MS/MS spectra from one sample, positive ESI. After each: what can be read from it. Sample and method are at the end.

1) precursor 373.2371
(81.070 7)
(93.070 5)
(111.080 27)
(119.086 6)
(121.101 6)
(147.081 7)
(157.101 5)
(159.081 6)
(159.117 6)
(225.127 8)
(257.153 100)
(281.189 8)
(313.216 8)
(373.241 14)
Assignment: The ion is C23H33O4+. It comes off at 585 s.
Peaks:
m/z 81.070 C6H9+
m/z 93.070 C7H9+
m/z 111.080 C7H11O+
m/z 119.086 C9H11+
m/z 121.101 C9H13+
m/z 147.081 C10H11O+
m/z 157.101 C12H13+
m/z 159.081 C11H11O+
m/z 159.117 C12H15+
m/z 225.127 C16H17O+ (loss of C7H16O3)
m/z 257.153 C17H21O2+ (loss of C6H12O2)
m/z 313.216 C21H29O2+ (loss of C2H4O2)
m/z 373.241 C23H33O4+ (precursor)

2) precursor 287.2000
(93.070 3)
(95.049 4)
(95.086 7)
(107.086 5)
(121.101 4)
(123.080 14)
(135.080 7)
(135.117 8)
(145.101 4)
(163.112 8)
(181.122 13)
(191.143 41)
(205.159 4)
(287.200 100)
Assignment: The ion is C19H27O2+. It comes off at 654 s.
Peaks:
m/z 93.070 C7H9+ (loss of C12H18O2)
m/z 95.049 C6H7O+ (loss of C13H20O)
m/z 95.086 C7H11+ (loss of C12H16O2)
m/z 107.086 C8H11+ (loss of C11H16O2)
m/z 121.101 C9H13+ (loss of C10H14O2)
m/z 123.080 C8H11O+ (loss of C11H16O)
m/z 135.080 C9H11O+ (loss of C10H16O)
m/z 135.117 C10H15+ (loss of C9H12O2)
m/z 145.101 C11H13+ (loss of C8H14O2)
m/z 163.112 C11H15O+ (loss of C8H12O)
m/z 181.122 C11H17O2+ (loss of C8H10)
m/z 191.143 C13H19O+ (loss of C6H8O)
m/z 205.159 C14H21O+ (loss of C5H6O)
m/z 287.200 C19H27O2+ (precursor)

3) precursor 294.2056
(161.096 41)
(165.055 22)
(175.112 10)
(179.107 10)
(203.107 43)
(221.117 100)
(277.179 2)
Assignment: The ion is C17H28NO3+. Likely class: Benzene and substituted derivatives. It comes off at 623 s.
Peaks:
m/z 161.096 C11H13O+ (loss of C6H15NO2)
m/z 165.055 C9H9O3+ (loss of C8H19N)
m/z 175.112 C12H15O+ (loss of C5H13NO2)
m/z 179.107 C11H15O2+ (loss of C6H13NO)
m/z 221.117 C13H17O3+ (loss of C4H11N)

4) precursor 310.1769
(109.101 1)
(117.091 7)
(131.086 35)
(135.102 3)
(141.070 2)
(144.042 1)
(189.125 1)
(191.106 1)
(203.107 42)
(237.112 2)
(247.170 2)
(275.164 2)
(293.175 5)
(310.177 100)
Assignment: The ion is C18H25NNaO2+. Another ion of the same compound would help confirm this. It comes off at 590 s.
Peaks:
m/z 117.091 C6H13O2+ (loss of C12H12NNa)
m/z 131.086 C10H11+ (loss of C8H14NNaO2)
m/z 141.070 C11H9+ (loss of C7H16NNaO2)
m/z 203.107 C13H15O2+ (loss of C5H10NNa)
m/z 247.170 C16H23O2+ (loss of C2H2NNa)
m/z 293.175 C18H24NNaO+•
m/z 310.177 C18H25NNaO2+ (precursor)

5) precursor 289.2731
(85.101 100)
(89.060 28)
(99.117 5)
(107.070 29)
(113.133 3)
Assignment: Likely formula C17H36O3 ([M+H]+, ion C17H37O3+). It comes off at 652 s.
Peaks:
m/z 85.101 C6H13+
m/z 99.117 C7H15+ (loss of C10H22O3)
m/z 107.070 C4H11O3+ (loss of C13H26)

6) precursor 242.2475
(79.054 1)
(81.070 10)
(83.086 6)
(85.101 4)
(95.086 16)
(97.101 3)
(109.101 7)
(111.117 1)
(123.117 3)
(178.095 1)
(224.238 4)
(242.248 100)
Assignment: Likely formula C15H31NO ([M+H]+, ion C15H32NO+). It comes off at 588 s.
Candidates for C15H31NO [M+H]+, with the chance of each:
2-aminopentadec-4-en-1-ol, CCCCCCCCCCC=CCC(N)CO (0.31)
15-aminopentadecan-2-one, CC(=O)CCCCCCCCCCCCCN (0.20)
other (0.49)
Peaks:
m/z 79.054 C6H7+ (loss of C9H25NO)
m/z 81.070 C6H9+ (loss of C9H23NO)
m/z 83.086 C6H11+ (loss of C9H21NO)
m/z 85.101 C6H13+ (loss of C9H19NO)
m/z 95.086 C7H11+ (loss of C8H21NO)
m/z 97.101 C7H13+ (loss of C8H19NO)
m/z 109.101 C8H13+ (loss of C7H19NO)
m/z 111.117 C8H15+ (loss of C7H17NO)
m/z 123.117 C9H15+ (loss of C6H17NO)
m/z 224.238 C15H30N+ (loss of H2O)
m/z 242.248 C15H32NO+ (precursor)

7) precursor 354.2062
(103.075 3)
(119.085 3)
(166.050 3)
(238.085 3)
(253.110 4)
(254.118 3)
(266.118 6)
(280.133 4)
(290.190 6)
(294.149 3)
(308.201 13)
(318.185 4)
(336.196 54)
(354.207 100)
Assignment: The ion is C22H28NO3+. It comes off at 612 s.
Peaks:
m/z 103.075 C5H11O2+
m/z 119.085 C9H11+
m/z 166.050 C8H8NO3+ (loss of C14H20)
m/z 254.118 C16H16NO2+ (loss of C6H12O)
m/z 266.118 C17H16NO2+ (loss of C5H12O)
m/z 280.133 C18H18NO2+ (loss of C4H10O)
m/z 290.190 C21H24N+ (loss of CH2O2 + H2O)
m/z 294.149 C19H20NO2+ (loss of C3H8O)
m/z 308.201 C21H26NO+ (loss of CH2O2)
m/z 318.185 C22H24NO+ (loss of 2 H2O)
m/z 336.196 C22H26NO2+ (loss of H2O)
m/z 354.207 C22H28NO3+ (precursor)

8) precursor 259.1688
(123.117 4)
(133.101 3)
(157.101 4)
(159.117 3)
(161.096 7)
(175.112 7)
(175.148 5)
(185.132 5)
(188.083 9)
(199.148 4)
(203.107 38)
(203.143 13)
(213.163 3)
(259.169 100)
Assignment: The ion is C17H23O2+. It comes off at 601 s.
Peaks:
m/z 123.117 C9H15+ (loss of C8H8O2)
m/z 133.101 C10H13+ (loss of C7H10O2)
m/z 157.101 C12H13+ (loss of C5H10O2)
m/z 159.117 C12H15+ (loss of C5H8O2)
m/z 161.096 C11H13O+ (loss of C6H10O)
m/z 175.112 C12H15O+ (loss of C5H8O)
m/z 175.148 C13H19+ (loss of C4H4O2)
m/z 185.132 C14H17+ (loss of C3H6O2)
m/z 188.083 C12H12O2+•
m/z 199.148 C15H19+ (loss of C2H4O2)
m/z 203.107 C13H15O2+ (loss of C4H8)
m/z 203.143 C14H19O+ (loss of C3H4O)
m/z 213.163 C16H21+ (loss of CH2O2)
m/z 259.169 C17H23O2+ (precursor)

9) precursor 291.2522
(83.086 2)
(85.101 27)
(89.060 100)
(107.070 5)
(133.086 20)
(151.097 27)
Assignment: Likely formula C16H34O4 ([M+H]+, ion C16H35O4+). It comes off at 621 s.
Candidates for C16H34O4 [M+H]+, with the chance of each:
2-[2-(2-decoxyethoxy)ethoxy]ethanol, CCCCCCCCCCOCCOCCOCCO (0.30)
2-[2-[2-(8-methylnonoxy)ethoxy]ethoxy]ethanol, CC(C)CCCCCCCOCCOCCOCCO (0.16)
2-[2-[2-(7-methylnonoxy)ethoxy]ethoxy]ethanol, CCC(C)CCCCCCOCCOCCOCCO (0.06)
2-[2-[2-(3-methylnonoxy)ethoxy]ethoxy]ethanol, CCCCCCC(C)CCOCCOCCOCCO (0.06)
other (0.42)
Peaks:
m/z 85.101 C6H13+
m/z 107.070 C4H11O3+ (loss of C12H24O)
m/z 151.097 C6H15O4+ (loss of C10H20)

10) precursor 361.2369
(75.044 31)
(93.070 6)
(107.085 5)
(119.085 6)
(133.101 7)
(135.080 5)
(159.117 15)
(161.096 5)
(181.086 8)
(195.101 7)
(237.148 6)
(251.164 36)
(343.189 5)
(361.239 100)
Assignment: The ion is C22H33O4+. It comes off at 591 s.
Peaks:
m/z 75.044 C3H7O2+
m/z 93.070 C7H9+
m/z 107.085 C8H11+
m/z 119.085 C9H11+
m/z 133.101 C10H13+
m/z 135.080 C9H11O+
m/z 159.117 C12H15+
m/z 161.096 C11H13O+
m/z 181.086 C10H13O3+ (loss of C12H20O)
m/z 195.101 C11H15O3+ (loss of C11H18O)
m/z 237.148 C14H21O3+ (loss of C8H12O)
m/z 251.164 C15H23O3+ (loss of C7H10O)
m/z 361.239 C22H33O4+ (precursor)

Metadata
Source given for the study: environmental samples
MS platform: Q Exactive
Sample: material: seawater dissolved organic matter; latitude and longitude as deposited: 34.85 N, 121.58 W; method: C18 reverse phase, positive ESI, Q Exactive; extract: PPL solid-phase extraction, methanol elution
Study: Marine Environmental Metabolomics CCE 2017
